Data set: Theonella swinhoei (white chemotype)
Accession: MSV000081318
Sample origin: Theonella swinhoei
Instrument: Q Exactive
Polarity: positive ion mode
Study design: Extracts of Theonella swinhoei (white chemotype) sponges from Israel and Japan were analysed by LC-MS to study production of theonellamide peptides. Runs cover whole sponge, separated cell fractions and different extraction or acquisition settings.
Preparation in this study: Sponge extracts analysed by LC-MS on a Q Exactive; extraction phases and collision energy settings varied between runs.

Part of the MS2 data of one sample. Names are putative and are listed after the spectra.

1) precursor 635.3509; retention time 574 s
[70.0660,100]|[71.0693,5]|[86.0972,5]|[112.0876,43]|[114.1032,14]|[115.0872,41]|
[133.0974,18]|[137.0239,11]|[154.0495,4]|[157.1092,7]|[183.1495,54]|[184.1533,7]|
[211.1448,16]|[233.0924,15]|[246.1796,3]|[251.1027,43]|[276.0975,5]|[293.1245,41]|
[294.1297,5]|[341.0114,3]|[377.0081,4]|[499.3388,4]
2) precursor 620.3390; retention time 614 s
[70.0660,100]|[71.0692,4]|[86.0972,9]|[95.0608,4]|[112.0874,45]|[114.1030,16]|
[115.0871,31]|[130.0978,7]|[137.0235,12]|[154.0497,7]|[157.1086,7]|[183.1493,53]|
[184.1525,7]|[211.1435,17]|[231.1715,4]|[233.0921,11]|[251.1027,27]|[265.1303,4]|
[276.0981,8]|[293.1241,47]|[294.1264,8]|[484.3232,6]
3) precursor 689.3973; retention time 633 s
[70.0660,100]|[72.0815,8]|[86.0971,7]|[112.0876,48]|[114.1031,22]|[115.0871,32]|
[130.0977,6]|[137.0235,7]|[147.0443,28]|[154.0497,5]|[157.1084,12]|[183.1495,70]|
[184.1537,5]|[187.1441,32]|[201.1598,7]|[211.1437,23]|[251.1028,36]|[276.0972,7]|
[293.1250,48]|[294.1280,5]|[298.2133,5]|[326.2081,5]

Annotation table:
1 (635.3509): Ion C29H47N8O8+, likely [M+H]+ of C29H46N8O8; structure open.
2 (620.3390): Ion C29H46N7O8+, likely [M+H]+ of C29H45N7O8; structure open.
3 (689.3973): Ion C33H53N8O8+, likely [M+H]+ of C33H52N8O8; structure open.
